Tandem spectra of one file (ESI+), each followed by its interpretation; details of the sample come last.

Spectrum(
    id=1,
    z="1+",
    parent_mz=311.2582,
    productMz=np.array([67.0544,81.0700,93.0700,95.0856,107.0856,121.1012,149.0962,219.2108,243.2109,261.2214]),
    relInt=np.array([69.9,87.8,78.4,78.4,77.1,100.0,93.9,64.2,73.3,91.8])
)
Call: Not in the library, but it fragments like Protolichesterinic acid (C=C1C(=O)OC(CCCCCCCCCCCCC)C1C(=O)O) offset by -13.9793 = +H2 -O. Formula C19H34O3, [M+H]+. Suggests a carbonyl reduced to CH2. The scaffold is a hypothesis. tR 6.5 min.
Fragment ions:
261.2214 = C18H29O+ loss of CH6O2
243.2109 = C18H27+ loss of CH8O3
149.0962 = C10H13O+
121.1012 = C9H13+
107.0856 = C8H11+
95.0856 = C7H11+
93.0700 = C7H9+
81.0700 = C6H9+
67.0544 = C5H7+

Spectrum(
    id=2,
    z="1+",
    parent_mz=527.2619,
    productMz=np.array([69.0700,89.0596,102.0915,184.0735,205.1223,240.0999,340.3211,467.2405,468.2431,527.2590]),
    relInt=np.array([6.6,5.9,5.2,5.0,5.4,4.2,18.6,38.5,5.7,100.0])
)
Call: Ion C28H40NaO8+, likely [M+Na]+ of C28H40O8; structure open. tR 6.5 min.
Fragment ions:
527.2590 = C28H40NaO8+ (precursor)
467.2405 = C26H36NaO6+ loss of C2H4O2
240.0999 = C12H16O5+•
205.1223 = C13H17O2+
184.0735 = C9H12O4+•
69.0700 = C5H9+
Ranked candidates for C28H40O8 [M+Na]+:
6alpha-hydroxyandrastin B, COC(=O)C12C(=O)C(C)=C(O)C1(C)C(C)=CC1C3(CO)CCC(OC(C)=O)C(C)(C)C3C(O)CC12C, p=0.07
CC1CC(C)(C)C23CC(CC(CCCCc4cccc(O)c4)O2)OC(=O)CC(CO)OC(=O)CC1O3, p=0.05
not listed, p=0.88

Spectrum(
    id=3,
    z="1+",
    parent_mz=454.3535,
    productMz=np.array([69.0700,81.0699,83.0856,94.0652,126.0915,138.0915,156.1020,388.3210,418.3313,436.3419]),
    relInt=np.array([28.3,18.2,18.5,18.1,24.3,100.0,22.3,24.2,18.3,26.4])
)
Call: Composition C26H48NO5+; not identified further. tR 6.7 min.
Fragment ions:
436.3419 = C26H46NO4+ loss of H2O
418.3313 = C26H44NO3+ loss of 2 H2O
388.3210 = C25H42NO2+ loss of CH6O3
156.1020 = C8H14NO2+
138.0915 = C8H12NO+
126.0915 = C7H12NO+
94.0652 = C6H8N+
83.0856 = C6H11+
81.0699 = C6H9+
69.0700 = C5H9+

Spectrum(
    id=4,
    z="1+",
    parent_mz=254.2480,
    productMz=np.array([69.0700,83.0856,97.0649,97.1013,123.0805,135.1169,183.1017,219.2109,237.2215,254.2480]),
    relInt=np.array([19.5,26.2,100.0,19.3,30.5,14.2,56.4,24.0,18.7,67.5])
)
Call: Composition C16H32NO+; not identified further. Likely class: Fatty Acyls. tR 7.2 min.
Fragment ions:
254.2480 = C16H32NO+ (precursor)
237.2215 = C16H29O+ loss of NH3
219.2109 = C16H27+ loss of H2O + NH3
135.1169 = C10H15+
123.0805 = C8H11O+
97.1013 = C7H13+
97.0649 = C6H9O+
83.0856 = C6H11+
69.0700 = C5H9+

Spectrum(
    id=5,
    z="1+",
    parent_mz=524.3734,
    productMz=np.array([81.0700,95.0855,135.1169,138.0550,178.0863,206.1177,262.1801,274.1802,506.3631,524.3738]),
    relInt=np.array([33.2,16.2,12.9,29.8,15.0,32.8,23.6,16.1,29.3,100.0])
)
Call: Precursor ion composition C33H50NO4+; no structure assigned. tR 8.2 min.
Fragment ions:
524.3738 = C33H50NO4+ (precursor)
506.3631 = C33H48NO3+ loss of H2O
274.1802 = C17H24NO2+
262.1801 = C16H24NO2+
206.1177 = C12H16NO2+
178.0863 = C10H12NO2+
138.0550 = C7H8NO2+
135.1169 = C10H15+
95.0855 = C7H11+
81.0700 = C6H9+

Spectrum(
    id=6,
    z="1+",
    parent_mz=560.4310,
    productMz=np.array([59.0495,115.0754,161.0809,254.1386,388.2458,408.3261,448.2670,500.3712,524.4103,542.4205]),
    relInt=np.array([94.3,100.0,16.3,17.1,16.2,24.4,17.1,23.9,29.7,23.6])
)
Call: Composition C34H58NO5+; not identified further. tR 9.2 min.
Fragment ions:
542.4205 = C34H56NO4+ loss of H2O
524.4103 = C34H54NO3+ loss of 2 H2O
254.1386 = C13H20NO4+
161.0809 = C7H13O4+
115.0754 = C6H11O2+
59.0495 = C3H7O+

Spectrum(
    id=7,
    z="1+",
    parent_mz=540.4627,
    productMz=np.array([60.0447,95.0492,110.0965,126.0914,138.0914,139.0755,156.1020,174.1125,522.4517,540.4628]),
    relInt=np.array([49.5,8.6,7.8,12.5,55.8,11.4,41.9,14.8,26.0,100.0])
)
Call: Formula only (level 4): C32H61NO5, [M+H]+. tR 9.4 min.
Fragment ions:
540.4628 = C32H62NO5+ (precursor)
522.4517 = C32H60NO4+ loss of H2O
174.1125 = C8H16NO3+
156.1020 = C8H14NO2+
139.0755 = C8H11O2+
138.0914 = C8H12NO+
126.0914 = C7H12NO+
110.0965 = C7H12N+
95.0492 = C6H7O+
60.0447 = C2H6NO+

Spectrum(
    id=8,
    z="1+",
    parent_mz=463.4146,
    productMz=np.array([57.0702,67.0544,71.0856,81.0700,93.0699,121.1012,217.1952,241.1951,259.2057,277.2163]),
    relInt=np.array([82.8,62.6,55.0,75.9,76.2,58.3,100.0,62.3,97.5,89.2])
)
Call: Best ion formula, uncertain: C30H55O3+. tR 9.5 min.
Fragment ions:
277.2163 = C18H29O2+
241.1951 = C18H25+
217.1952 = C16H25+
121.1012 = C9H13+
93.0699 = C7H9+
81.0700 = C6H9+
71.0856 = C5H11+
67.0544 = C5H7+
57.0702 = C4H9+

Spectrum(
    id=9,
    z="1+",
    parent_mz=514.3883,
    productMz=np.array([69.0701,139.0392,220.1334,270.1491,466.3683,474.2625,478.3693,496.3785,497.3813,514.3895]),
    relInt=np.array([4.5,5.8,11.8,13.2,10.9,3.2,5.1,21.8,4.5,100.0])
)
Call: Best ion formula, uncertain: C32H52NO4+. tR 9.5 min.
Fragment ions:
514.3895 = C32H52NO4+ (precursor)
496.3785 = C32H50NO3+ loss of H2O
478.3693 = C32H48NO2+ loss of 2 H2O
466.3683 = C31H48NO2+ loss of CH4O2
270.1491 = C17H20NO2+
220.1334 = C13H18NO2+
139.0392 = C7H7O3+
69.0701 = C5H9+

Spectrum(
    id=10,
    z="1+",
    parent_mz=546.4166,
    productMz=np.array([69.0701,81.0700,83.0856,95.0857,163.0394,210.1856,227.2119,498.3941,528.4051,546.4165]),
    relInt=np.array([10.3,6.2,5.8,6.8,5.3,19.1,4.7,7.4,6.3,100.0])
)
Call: Level 4: C33H56NO5+. tR 9.5 min.
Fragment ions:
546.4165 = C33H56NO5+ (precursor)
528.4051 = C33H54NO4+ loss of H2O
498.3941 = C32H52NO3+ loss of CH4O2
210.1856 = C13H24NO+
163.0394 = C9H7O3+
95.0857 = C7H11+
83.0856 = C6H11+
81.0700 = C6H9+
69.0701 = C5H9+

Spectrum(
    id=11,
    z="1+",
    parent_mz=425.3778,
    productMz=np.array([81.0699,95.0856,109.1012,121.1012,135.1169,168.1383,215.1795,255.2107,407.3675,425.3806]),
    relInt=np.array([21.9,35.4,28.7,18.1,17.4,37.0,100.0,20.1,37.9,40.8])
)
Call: Composition C30H49O+; not identified further. tR 9.6 min.
Fragment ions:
425.3806 = C30H49O+ (precursor)
407.3675 = C30H47+ loss of H2O
255.2107 = C19H27+
215.1795 = C16H23+
135.1169 = C10H15+
121.1012 = C9H13+
109.1012 = C8H13+
95.0856 = C7H11+
81.0699 = C6H9+

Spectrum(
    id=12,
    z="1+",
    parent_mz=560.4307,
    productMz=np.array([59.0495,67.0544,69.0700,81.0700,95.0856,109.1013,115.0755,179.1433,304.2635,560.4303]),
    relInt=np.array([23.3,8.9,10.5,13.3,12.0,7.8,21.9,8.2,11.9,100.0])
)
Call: Best ion formula, uncertain: C34H58NO5+. tR 10.0 min.
Fragment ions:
560.4303 = C34H58NO5+ (precursor)
304.2635 = C20H34NO+
179.1433 = C12H19O+
115.0755 = C6H11O2+
109.1013 = C8H13+
95.0856 = C7H11+
81.0700 = C6H9+
69.0700 = C5H9+
67.0544 = C5H7+
59.0495 = C3H7O+

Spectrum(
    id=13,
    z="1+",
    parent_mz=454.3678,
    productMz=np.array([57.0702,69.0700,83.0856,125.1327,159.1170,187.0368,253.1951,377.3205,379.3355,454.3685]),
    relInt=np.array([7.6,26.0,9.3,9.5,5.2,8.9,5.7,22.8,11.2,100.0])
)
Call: Best ion formula, uncertain: C30H48NO2+. tR 10.1 min.
Fragment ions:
454.3685 = C30H48NO2+ (precursor)
379.3355 = C28H43+ loss of C2H5NO2
377.3205 = C28H41+ loss of C2H7NO2
253.1951 = C19H25+
159.1170 = C12H15+
125.1327 = C9H17+
83.0856 = C6H11+
69.0700 = C5H9+
57.0702 = C4H9+

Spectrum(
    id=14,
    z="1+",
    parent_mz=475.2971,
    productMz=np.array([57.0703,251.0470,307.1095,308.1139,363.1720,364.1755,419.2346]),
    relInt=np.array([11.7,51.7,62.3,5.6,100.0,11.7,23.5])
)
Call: Ion C28H44O4P+, likely [M+H]+ of C28H43O4P; structure open. Likely class: Organic phosphoric acids and derivatives. tR 10.3 min.
Fragment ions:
419.2346 = C24H36O4P+ loss of C4H8
363.1720 = C20H28O4P+
307.1095 = C16H20O4P+
251.0470 = C12H12O4P+
57.0703 = C4H9+
Ranked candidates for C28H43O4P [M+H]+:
bis(2,4-ditert-butylphenyl) hydrogen phosphate, CC(C)(C)c1ccc(OP(=O)(O)Oc2ccc(C(C)(C)C)cc2C(C)(C)C)c(C(C)(C)C)c1, p=0.30
bis(2,6-ditert-butylphenyl) hydrogen phosphate, CC(C)(C)c1cccc(C(C)(C)C)c1OP(=O)(O)Oc1c(C(C)(C)C)cccc1C(C)(C)C, p=0.07
CC(C)(C)CC(C)(C)c1ccc(OP(=O)(O)Oc2ccc(C(C)(C)CC(C)(C)C)cc2)cc1, p=0.04
bis(3,5-ditert-butylphenyl) hydrogen phosphate, CC(C)(C)c1cc(OP(=O)(O)Oc2cc(C(C)(C)C)cc(C(C)(C)C)c2)cc(C(C)(C)C)c1, p=0.03
not listed, p=0.56

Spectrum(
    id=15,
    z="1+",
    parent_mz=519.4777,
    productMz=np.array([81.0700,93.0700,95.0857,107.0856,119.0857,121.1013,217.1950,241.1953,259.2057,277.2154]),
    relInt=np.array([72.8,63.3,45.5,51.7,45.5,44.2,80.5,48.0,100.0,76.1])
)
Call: Best ion formula, uncertain: C34H63O3+. tR 10.4 min.
Fragment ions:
277.2154 = C18H29O2+
259.2057 = C18H27O+
241.1953 = C18H25+
217.1950 = C16H25+
121.1013 = C9H13+
119.0857 = C9H11+
107.0856 = C8H11+
95.0857 = C7H11+
93.0700 = C7H9+
81.0700 = C6H9+

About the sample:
Organism or sample type: Alternaria
Mass spectrometer: Q Exactive
Study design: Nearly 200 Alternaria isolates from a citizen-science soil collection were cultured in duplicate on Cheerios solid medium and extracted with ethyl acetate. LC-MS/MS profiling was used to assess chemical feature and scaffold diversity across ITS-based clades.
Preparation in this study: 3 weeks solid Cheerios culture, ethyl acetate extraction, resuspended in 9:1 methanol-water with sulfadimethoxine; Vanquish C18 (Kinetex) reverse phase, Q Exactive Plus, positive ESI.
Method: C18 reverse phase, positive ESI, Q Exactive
Material: fungal culture extract
Extract: ethyl acetate
Time: 3 weeks
Study: Chemical and Genetic Fungal Diversity
Repository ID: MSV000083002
